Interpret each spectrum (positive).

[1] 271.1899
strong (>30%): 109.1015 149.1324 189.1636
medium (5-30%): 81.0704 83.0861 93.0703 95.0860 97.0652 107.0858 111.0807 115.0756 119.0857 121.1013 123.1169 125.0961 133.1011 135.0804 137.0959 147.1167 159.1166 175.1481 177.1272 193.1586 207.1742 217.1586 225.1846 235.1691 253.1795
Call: Composition C15H27O4+; not identified further. Confidence 1.00. Retention time: 7.7 min.
Annotated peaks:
  253.1795 C15H25O3+
  235.1691 C15H23O2+
  225.1846 C14H25O2+
  217.1586 C15H21O+
  207.1742 C14H23O+
  193.1586 C13H21O+
  189.1636 C14H21+
  177.1272 C12H17O+
  175.1481 C13H19+
  159.1166 C12H15+
  149.1324 C11H17+
  147.1167 C11H15+
  135.0804 C9H11O+
  133.1011 C10H13+
  125.0961 C8H13O+
  123.1169 C9H15+
  119.0857 C9H11+
  115.0756 C6H11O2+
  111.0807 C7H11O+
  109.1015 C8H13+
  107.0858 C8H11+
  97.0652 C6H9O+
  95.0860 C7H11+
  93.0703 C7H9+
  83.0861 C6H11+
  81.0704 C6H9+

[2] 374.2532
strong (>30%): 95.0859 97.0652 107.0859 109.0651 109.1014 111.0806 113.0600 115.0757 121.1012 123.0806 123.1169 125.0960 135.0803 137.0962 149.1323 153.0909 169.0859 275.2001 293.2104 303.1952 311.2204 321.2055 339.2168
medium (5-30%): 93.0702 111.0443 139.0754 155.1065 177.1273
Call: Ion C19H36NO6+, likely [M+NH4]+ of C19H32O6; structure open. Confidence 0.95. Retention time: 7.7 min.
Ranked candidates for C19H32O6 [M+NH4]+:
  0.08 CC1(CCCCCCCCCCC(=O)O)CC2(C)OC(=O)CC2OO1 (in silico)
  0.92 other
Annotated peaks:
  339.2168 C19H31O5+
  303.1952 C19H27O3+
  275.2001 C18H27O2+
  177.1273 C12H17O+
  169.0859 C9H13O3+
  155.1065 C9H15O2+
  153.0909 C9H13O2+
  149.1323 C11H17+
  139.0754 C8H11O2+
  135.0803 C9H11O+
  125.0960 C8H13O+
  123.1169 C9H15+
  115.0757 C6H11O2+
  113.0600 C6H9O2+
  111.0806 C7H11O+
  111.0443 C6H7O2+
  109.1014 C8H13+
  109.0651 C7H9O+
  107.0859 C8H11+
  97.0652 C6H9O+
  95.0859 C7H11+
  93.0702 C7H9+

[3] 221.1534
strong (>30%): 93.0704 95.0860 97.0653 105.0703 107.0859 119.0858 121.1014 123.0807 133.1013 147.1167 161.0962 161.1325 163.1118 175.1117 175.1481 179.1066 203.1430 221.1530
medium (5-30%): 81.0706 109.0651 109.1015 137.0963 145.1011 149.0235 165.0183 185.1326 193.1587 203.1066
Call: Composition C14H21O2+; not identified further. Confidence 1.00. Retention time: 7.8 min.
Annotated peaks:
  221.1530 C14H21O2+ precursor
  203.1430 C14H19O+
  193.1587 C13H21O+
  185.1326 C14H17+
  179.1066 C11H15O2+
  175.1481 C13H19+
  175.1117 C12H15O+
  163.1118 C11H15O+
  161.1325 C12H17+
  161.0962 C11H13O+
  147.1167 C11H15+
  145.1011 C11H13+
  133.1013 C10H13+
  119.0858 C9H11+
  109.1015 C8H13+
  109.0651 C7H9O+
  107.0859 C8H11+
  105.0703 C8H9+
  97.0653 C6H9O+
  95.0860 C7H11+
  93.0704 C7H9+
  81.0706 C6H9+

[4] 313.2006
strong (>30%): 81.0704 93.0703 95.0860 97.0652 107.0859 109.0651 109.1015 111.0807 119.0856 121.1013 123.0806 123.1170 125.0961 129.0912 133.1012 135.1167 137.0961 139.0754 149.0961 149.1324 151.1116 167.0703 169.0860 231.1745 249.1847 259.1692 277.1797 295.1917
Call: Composition C17H29O5+; not identified further. Confidence 0.99. Retention time: 7.8 min.
Annotated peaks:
  295.1917 C17H27O4+
  277.1797 C17H25O3+
  259.1692 C17H23O2+
  249.1847 C16H25O2+
  231.1745 C16H23O+
  169.0860 C9H13O3+
  167.0703 C9H11O3+
  151.1116 C10H15O+
  149.1324 C11H17+
  149.0961 C10H13O+
  139.0754 C8H11O2+
  135.1167 C10H15+
  133.1012 C10H13+
  129.0912 C7H13O2+
  125.0961 C8H13O+
  123.1170 C9H15+
  119.0856 C9H11+
  111.0807 C7H11O+
  109.1015 C8H13+
  109.0651 C7H9O+
  107.0859 C8H11+
  97.0652 C6H9O+
  95.0860 C7H11+
  93.0703 C7H9+
  81.0704 C6H9+

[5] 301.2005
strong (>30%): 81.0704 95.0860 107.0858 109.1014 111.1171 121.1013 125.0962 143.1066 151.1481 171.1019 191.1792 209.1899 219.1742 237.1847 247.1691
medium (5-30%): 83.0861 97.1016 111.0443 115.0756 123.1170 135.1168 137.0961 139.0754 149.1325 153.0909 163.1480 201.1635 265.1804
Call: Ion C16H29O5+, likely [M+H]+ of C16H28O5; structure open. Confidence 0.88. Retention time: 7.9 min.
Annotated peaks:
  265.1804 C16H25O3+
  247.1691 C16H23O2+
  237.1847 C15H25O2+
  219.1742 C15H23O+
  209.1899 C14H25O+
  201.1635 C15H21+
  191.1792 C14H23+
  171.1019 C9H15O3+
  163.1480 C12H19+
  153.0909 C9H13O2+
  151.1481 C11H19+
  149.1325 C11H17+
  143.1066 C8H15O2+
  139.0754 C8H11O2+
  135.1168 C10H15+
  125.0962 C8H13O+
  123.1170 C9H15+
  115.0756 C6H11O2+
  111.1171 C8H15+
  111.0443 C6H7O2+
  109.1014 C8H13+
  107.0858 C8H11+
  97.1016 C7H13+
  95.0860 C7H11+
  83.0861 C6H11+
  81.0704 C6H9+

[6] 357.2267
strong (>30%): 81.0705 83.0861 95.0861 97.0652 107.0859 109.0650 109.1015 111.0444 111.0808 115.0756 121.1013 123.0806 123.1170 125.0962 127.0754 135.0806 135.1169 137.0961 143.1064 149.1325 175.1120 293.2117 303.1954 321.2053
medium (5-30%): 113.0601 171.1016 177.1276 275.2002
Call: Composition C19H33O6+; not identified further. Confidence 0.97. Retention time: 7.9 min.
Annotated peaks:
  303.1954 C19H27O3+
  293.2117 C18H29O3+
  275.2002 C18H27O2+
  177.1276 C12H17O+
  175.1120 C12H15O+
  171.1016 C9H15O3+
  149.1325 C11H17+
  143.1064 C8H15O2+
  135.1169 C10H15+
  135.0806 C9H11O+
  127.0754 C7H11O2+
  125.0962 C8H13O+
  123.1170 C9H15+
  115.0756 C6H11O2+
  113.0601 C6H9O2+
  111.0808 C7H11O+
  111.0444 C6H7O2+
  109.1015 C8H13+
  109.0650 C7H9O+
  107.0859 C8H11+
  97.0652 C6H9O+
  95.0861 C7H11+
  83.0861 C6H11+
  81.0705 C6H9+

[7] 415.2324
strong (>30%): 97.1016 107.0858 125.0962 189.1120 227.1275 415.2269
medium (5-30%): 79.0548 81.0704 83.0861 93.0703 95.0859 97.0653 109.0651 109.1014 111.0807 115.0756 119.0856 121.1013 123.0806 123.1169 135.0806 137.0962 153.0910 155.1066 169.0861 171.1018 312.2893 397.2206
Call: Composition C21H35O8+; not identified further. Confidence 0.91. Retention time: 7.9 min.
Annotated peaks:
  227.1275 C12H19O4+
  189.1120 C9H17O4+
  171.1018 C9H15O3+
  169.0861 C9H13O3+
  155.1066 C9H15O2+
  153.0910 C9H13O2+
  135.0806 C9H11O+
  125.0962 C8H13O+
  123.1169 C9H15+
  119.0856 C9H11+
  115.0756 C6H11O2+
  111.0807 C7H11O+
  109.1014 C8H13+
  109.0651 C7H9O+
  107.0858 C8H11+
  97.1016 C7H13+
  97.0653 C6H9O+
  95.0859 C7H11+
  93.0703 C7H9+
  83.0861 C6H11+
  81.0704 C6H9+
  79.0548 C6H7+

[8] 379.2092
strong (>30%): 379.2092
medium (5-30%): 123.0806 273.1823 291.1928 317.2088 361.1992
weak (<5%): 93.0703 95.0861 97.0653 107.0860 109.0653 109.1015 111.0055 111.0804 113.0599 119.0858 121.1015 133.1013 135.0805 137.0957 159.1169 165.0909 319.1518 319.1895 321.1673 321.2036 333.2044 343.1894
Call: Ion C19H32NaO6+, likely [M+Na]+ of C19H32O6; structure open. Confidence 0.93. Retention time: 7.9 min.
Annotated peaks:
  379.2092 C19H32NaO6+ precursor
  361.1992 C19H30NaO5+
  333.2044 C18H30NaO4+
  321.2036 C17H30NaO4+
  321.1673 C16H26NaO5+
  319.1895 C17H28NaO4+
  319.1518 C16H24NaO5+
  317.2088 C18H30NaO3+
  291.1928 C16H28NaO3+
  273.1823 C16H26NaO2+
  165.0909 C10H13O2+
  159.1169 C12H15+
  135.0805 C9H11O+
  133.1013 C10H13+
  119.0858 C9H11+
  113.0599 C6H9O2+
  111.0804 C7H11O+
  111.0055 C3H4NaO3+
  109.1015 C8H13+
  109.0653 C7H9O+
  107.0860 C8H11+
  97.0653 C6H9O+
  95.0861 C7H11+
  93.0703 C7H9+

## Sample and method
Source given for the study: environmental samples
Instrument: Q Exactive
Preparation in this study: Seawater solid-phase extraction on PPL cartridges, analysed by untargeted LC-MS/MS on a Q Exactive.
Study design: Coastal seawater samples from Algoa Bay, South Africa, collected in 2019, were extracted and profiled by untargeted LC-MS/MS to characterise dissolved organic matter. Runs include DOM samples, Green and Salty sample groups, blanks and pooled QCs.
Material: coastal sea water DOM
Extract: PPL solid-phase extraction
Dataset: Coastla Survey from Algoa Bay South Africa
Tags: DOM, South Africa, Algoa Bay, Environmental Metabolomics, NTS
